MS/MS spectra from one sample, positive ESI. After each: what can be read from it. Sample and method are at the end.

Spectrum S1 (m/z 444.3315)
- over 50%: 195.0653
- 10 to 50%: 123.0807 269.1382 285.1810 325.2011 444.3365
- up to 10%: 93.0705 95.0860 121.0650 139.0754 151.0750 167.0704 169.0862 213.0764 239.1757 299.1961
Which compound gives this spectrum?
C24H46NO6+; most likely C24H42O6 as [M+NH4]+. No structure assigned. Estimated probability 0.91. tR 7.0 min.
Peaks: 123.0807: C8H11O+ | 167.0704: C9H11O3+ | 195.0653: C10H11O4+ | 213.0764: C10H13O5+ | 444.3365: C24H46NO6+ precursor

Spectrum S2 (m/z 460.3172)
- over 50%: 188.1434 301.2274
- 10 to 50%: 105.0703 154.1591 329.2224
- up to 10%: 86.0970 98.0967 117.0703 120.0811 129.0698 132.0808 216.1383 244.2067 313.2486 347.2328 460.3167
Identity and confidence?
Ion formula C26H42N3O4+; adduct and structure open. Class: Carboxylic acids and derivatives. Estimated probability 0.99. tR 6.4 min.
Peaks: 105.0703: C8H9+ | 154.1591: C10H20N+ | 188.1434: C13H18N+ | 301.2274: C19H29N2O+ | 313.2486: C17H33N2O3+ | 329.2224: C20H29N2O2+ | 460.3167: C26H42N3O4+ precursor

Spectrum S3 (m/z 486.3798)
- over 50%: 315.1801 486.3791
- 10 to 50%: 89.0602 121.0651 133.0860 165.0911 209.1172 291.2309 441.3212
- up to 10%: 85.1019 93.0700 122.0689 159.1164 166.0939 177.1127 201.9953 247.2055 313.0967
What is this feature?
C27H52NO6+; most likely C27H48O6 as [M+NH4]+. No structure assigned. Estimated probability 0.90. tR 6.8 min.
Peaks: 85.1019: C6H13+ | 121.0651: C8H9O+ | 165.0911: C10H13O2+ | 209.1172: C12H17O3+ | 247.2055: C17H27O+ | 315.1801: C16H27O6+ | 441.3212: C25H45O6+ loss of C2H7N | 486.3791: C27H52NO6+ precursor

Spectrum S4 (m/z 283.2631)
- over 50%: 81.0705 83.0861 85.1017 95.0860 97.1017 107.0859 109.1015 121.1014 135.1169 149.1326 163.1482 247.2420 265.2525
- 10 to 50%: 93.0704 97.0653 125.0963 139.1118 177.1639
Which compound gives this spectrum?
Ion formula C18H35O2+; adduct and structure open. Estimated probability 1.00. tR 6.7 min.
Peaks: 81.0705: C6H9+ | 83.0861: C6H11+ | 85.1017: C6H13+ | 93.0704: C7H9+ | 95.0860: C7H11+ | 97.0653: C6H9O+ | 97.1017: C7H13+ | 107.0859: C8H11+ | 109.1015: C8H13+ | 121.1014: C9H13+ | 125.0963: C8H13O+ | 135.1169: C10H15+ | 139.1118: C9H15O+ | 149.1326: C11H17+ | 247.2420: C18H31+ loss of 2 H2O | 265.2525: C18H33O+ loss of H2O

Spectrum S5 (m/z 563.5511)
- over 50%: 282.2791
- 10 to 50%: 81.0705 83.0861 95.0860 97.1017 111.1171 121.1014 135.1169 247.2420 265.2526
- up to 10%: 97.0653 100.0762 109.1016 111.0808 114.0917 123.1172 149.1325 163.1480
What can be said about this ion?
Ion formula C36H71N2O2+; adduct and structure open. Class: Fatty Acyls. Estimated probability 1.00. tR 7.1 min.
Peaks: 81.0705: C6H9+ | 83.0861: C6H11+ | 95.0860: C7H11+ | 97.0653: C6H9O+ | 97.1017: C7H13+ | 100.0762: C5H10NO+ | 109.1016: C8H13+ | 111.0808: C7H11O+ | 111.1171: C8H15+ | 114.0917: C6H12NO+ | 121.1014: C9H13+ | 123.1172: C9H15+ | 135.1169: C10H15+ | 149.1325: C11H17+ | 163.1480: C12H19+ | 247.2420: C18H31+ | 265.2526: C18H33O+ | 282.2791: C18H36NO+

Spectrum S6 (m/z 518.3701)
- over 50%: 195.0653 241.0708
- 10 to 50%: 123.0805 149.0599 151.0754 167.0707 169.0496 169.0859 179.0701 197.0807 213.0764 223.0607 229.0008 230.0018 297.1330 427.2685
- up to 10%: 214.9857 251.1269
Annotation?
C27H52NO8+; most likely C27H48O8 as [M+NH4]+. No structure assigned. Estimated probability 0.93. tR 7.1 min.
Peaks: 123.0805: C8H11O+ | 149.0599: C9H9O2+ | 151.0754: C9H11O2+ | 167.0707: C9H11O3+ | 169.0496: C8H9O4+ | 169.0859: C9H13O3+ | 179.0701: C10H11O3+ | 195.0653: C10H11O4+ | 197.0807: C10H13O4+ | 213.0764: C10H13O5+ | 223.0607: C11H11O5+ | 241.0708: C11H13O6+ | 251.1269: C14H19O4+

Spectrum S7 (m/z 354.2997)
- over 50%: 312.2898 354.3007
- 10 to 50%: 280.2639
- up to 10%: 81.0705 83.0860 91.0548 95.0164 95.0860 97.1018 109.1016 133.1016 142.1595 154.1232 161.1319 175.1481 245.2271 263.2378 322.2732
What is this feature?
Ion formula C21H40NO3+; adduct and structure open. Estimated probability 0.98. tR 7.2 min.
Peaks: 81.0705: C6H9+ | 83.0860: C6H11+ | 91.0548: C7H7+ | 95.0860: C7H11+ | 97.1018: C7H13+ | 109.1016: C8H13+ | 133.1016: C10H13+ | 142.1595: C9H20N+ | 154.1232: C9H16NO+ | 161.1319: C12H17+ | 175.1481: C13H19+ | 245.2271: C18H29+ | 263.2378: C18H31O+ loss of C3H9NO2 | 280.2639: C18H34NO+ loss of C3H6O2 | 312.2898: C19H38NO2+ loss of C2H2O | 322.2732: C20H36NO2+ loss of CH4O | 354.3007: C21H40NO3+ precursor

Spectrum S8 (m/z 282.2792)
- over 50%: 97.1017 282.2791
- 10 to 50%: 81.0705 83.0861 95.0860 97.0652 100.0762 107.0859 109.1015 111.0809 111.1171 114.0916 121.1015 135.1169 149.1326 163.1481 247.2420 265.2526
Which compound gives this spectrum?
Ion formula C18H36NO+; adduct and structure open. Class: Fatty Acyls. Estimated probability 1.00. tR 7.1 min.
Peaks: 81.0705: C6H9+ | 83.0861: C6H11+ | 95.0860: C7H11+ | 97.0652: C6H9O+ | 97.1017: C7H13+ | 100.0762: C5H10NO+ | 107.0859: C8H11+ | 109.1015: C8H13+ | 111.0809: C7H11O+ | 111.1171: C8H15+ | 114.0916: C6H12NO+ | 121.1015: C9H13+ | 135.1169: C10H15+ | 149.1326: C11H17+ | 247.2420: C18H31+ loss of H2O + NH3 | 265.2526: C18H33O+ loss of NH3 | 282.2791: C18H36NO+ precursor

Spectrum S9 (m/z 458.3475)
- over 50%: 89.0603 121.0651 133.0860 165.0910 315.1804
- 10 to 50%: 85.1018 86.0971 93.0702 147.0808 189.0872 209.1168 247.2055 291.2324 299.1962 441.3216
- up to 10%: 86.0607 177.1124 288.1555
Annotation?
Ion formula C25H48NO6+; adduct and structure open. Class: Benzene and substituted derivatives. Estimated probability 1.00. tR 6.8 min.
Peaks: 85.1018: C6H13+ | 93.0702: C7H9+ | 121.0651: C8H9O+ | 147.0808: C10H11O+ | 165.0910: C10H13O2+ | 209.1168: C12H17O3+ | 247.2055: C17H27O+ | 315.1804: C16H27O6+ | 441.3216: C25H45O6+ loss of NH3

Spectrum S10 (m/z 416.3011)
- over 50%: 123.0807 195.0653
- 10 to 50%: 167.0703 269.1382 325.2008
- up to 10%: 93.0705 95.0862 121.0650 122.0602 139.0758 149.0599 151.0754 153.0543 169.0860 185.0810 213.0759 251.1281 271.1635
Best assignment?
C22H42NO6+; most likely C22H38O6 as [M+NH4]+. No structure assigned. Estimated probability 0.99. tR 7.0 min.
Peaks: 123.0807: C8H11O+ | 151.0754: C9H11O2+ | 167.0703: C9H11O3+ | 195.0653: C10H11O4+ | 213.0759: C10H13O5+

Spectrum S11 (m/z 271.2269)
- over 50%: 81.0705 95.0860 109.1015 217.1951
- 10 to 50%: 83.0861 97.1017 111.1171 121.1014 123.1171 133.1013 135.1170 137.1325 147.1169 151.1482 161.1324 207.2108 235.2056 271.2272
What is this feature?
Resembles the [M+H]+ spectrum of 12-Hydroxy lauric acid (O=C(O)CCCCCCCCCCCO, m/z 217.1798); the precursor differs by +C4H6. Formula C16H30O3, [M+H]+. The link is tentative. tR 6.7 min.
Peaks: 81.0705: C6H9+ | 83.0861: C6H11+ | 95.0860: C7H11+ | 97.1017: C7H13+ | 109.1015: C8H13+ | 111.1171: C8H15+ | 121.1014: C9H13+ | 123.1171: C9H15+ | 133.1013: C10H13+ | 135.1170: C10H15+ | 137.1325: C10H17+ | 147.1169: C11H15+ | 151.1482: C11H19+ | 217.1951: C16H25+ loss of 3 H2O | 235.2056: C16H27O+ loss of 2 H2O | 271.2272: C16H31O3+ precursor

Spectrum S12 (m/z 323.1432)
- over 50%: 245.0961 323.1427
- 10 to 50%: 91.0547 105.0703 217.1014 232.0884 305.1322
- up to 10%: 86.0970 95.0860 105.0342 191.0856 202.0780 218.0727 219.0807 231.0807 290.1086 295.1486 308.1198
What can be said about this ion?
Ion formula C24H19O+; adduct and structure open. Estimated probability 0.98. tR 6.5 min.
Peaks: 91.0547: C7H7+ | 105.0342: C7H5O+ | 105.0703: C8H9+ | 217.1014: C17H13+ | 231.0807: C17H11O+ loss of C7H8 | 232.0884: C17H12O+• | 245.0961: C18H13O+ loss of C6H6 | 305.1322: C24H17+ loss of H2O | 323.1427: C24H19O+ precursor

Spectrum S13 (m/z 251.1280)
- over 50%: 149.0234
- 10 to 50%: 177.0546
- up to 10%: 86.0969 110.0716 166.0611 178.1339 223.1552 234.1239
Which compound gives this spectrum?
C14H19O4+; most likely C14H18O4 as [M+H]+. No structure assigned. Class: Benzene and substituted derivatives. Estimated probability 0.93. tR 6.5 min.
Chance of each structure for C14H18O4 [M+H]+: Dipropyl phthalate, CCCOC(=O)c1ccccc1C(=O)OCCC: 7% | Diisopropyl phthalate, CC(C)OC(=O)c1ccccc1C(=O)OC(C)C: 6% | 2-O-butyl 1-O-ethyl benzene-1,2-dicarboxylate, CCCCOC(=O)c1ccccc1C(=O)OCC: 3% | other: 84%
Peaks: 149.0234: C8H5O3+ | 177.0546: C10H9O3+ loss of C4H10O

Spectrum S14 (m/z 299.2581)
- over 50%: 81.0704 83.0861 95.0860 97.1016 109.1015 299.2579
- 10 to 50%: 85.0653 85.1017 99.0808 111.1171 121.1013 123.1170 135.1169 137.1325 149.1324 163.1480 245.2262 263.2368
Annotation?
Ion formula C18H35O3+; adduct and structure open. Estimated probability 1.00. tR 6.8 min.
Peaks: 81.0704: C6H9+ | 83.0861: C6H11+ | 85.0653: C5H9O+ | 85.1017: C6H13+ | 95.0860: C7H11+ | 97.1016: C7H13+ | 99.0808: C6H11O+ | 109.1015: C8H13+ | 111.1171: C8H15+ | 121.1013: C9H13+ | 123.1170: C9H15+ | 135.1169: C10H15+ | 137.1325: C10H17+ | 149.1324: C11H17+ | 163.1480: C12H19+ | 245.2262: C18H29+ loss of 3 H2O | 263.2368: C18H31O+ loss of 2 H2O | 299.2579: C18H35O3+ precursor

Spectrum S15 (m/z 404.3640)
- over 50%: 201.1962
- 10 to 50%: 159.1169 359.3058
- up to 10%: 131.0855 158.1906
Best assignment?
Ion formula C25H46N3O+; adduct and structure open. Estimated probability 0.93. tR 7.0 min.
Chance of each structure for C25H45N3O [M+H]+: Cc1ccc(C(CCN(C(C)C)C(C)C)(CCN(C(C)C)C(C)C)C(N)=O)cc1: 12% | Cc1ccccc1C(CCN(C(C)C)C(C)C)(CCN(C(C)C)C(C)C)C(N)=O: 3% | other: 85%
Peaks: 159.1169: C12H15+ | 201.1962: C11H25N2O+ | 359.3058: C23H39N2O+ loss of C2H7N

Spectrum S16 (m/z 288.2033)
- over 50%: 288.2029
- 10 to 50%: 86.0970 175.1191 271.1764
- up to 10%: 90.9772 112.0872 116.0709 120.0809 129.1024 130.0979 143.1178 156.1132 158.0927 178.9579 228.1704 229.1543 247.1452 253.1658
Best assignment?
C12H26N5O3+; most likely C12H25N5O3 as [M+H]+. No structure assigned. Class: Carboxylic acids and derivatives. Estimated probability 0.98. tR 8.7 min.
Peaks: 86.0970: C5H12N+ | 112.0872: C5H10N3+ | 116.0709: C5H10NO2+ | 120.0809: C8H10N+ | 129.1024: C6H13N2O+ | 130.0979: C5H12N3O+ | 143.1178: C7H15N2O+ | 156.1132: C7H14N3O+ | 158.0927: C6H12N3O2+ | 175.1191: C6H15N4O2+ | 228.1704: C11H22N3O2+ loss of CH4N2O | 229.1543: C11H21N2O3+ loss of CH5N3 | 253.1658: C12H21N4O2+ loss of H2O + NH3 | 271.1764: C12H23N4O3+ loss of NH3 | 288.2029: C12H26N5O3+ precursor

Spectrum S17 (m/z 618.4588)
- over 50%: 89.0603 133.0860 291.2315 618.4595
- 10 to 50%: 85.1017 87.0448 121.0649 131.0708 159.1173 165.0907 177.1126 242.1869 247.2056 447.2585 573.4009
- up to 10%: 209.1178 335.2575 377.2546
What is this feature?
C33H64NO9+; most likely C33H60O9 as [M+NH4]+. No structure assigned. Estimated probability 0.92. tR 6.7 min.
Peaks: 85.1017: C6H13+ | 87.0448: C4H7O2+ | 121.0649: C8H9O+ | 131.0708: C6H11O3+ | 159.1173: C12H15+ | 165.0907: C10H13O2+ | 209.1178: C12H17O3+ | 247.2056: C17H27O+ | 291.2315: C19H31O2+ | 335.2575: C21H35O3+ | 377.2546: C19H37O7+ | 447.2585: C22H39O9+ | 573.4009: C31H57O9+ loss of C2H7N | 618.4595: C33H64NO9+ precursor

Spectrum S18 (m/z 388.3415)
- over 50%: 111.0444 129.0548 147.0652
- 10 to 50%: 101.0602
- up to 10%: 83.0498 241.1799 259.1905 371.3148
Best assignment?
Ion formula C22H46NO4+; adduct and structure open. Class: Fatty Acyls. Estimated probability 1.00. tR 7.6 min.
Peaks: 83.0498: C5H7O+ | 101.0602: C5H9O2+ | 111.0444: C6H7O2+ | 129.0548: C6H9O3+ | 147.0652: C6H11O4+ | 259.1905: C14H27O4+

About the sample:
Acquired on: Q Exactive
Medium: iron-free medium
Run type: medium control
Extract: PPL SPE, not acidified
Dataset: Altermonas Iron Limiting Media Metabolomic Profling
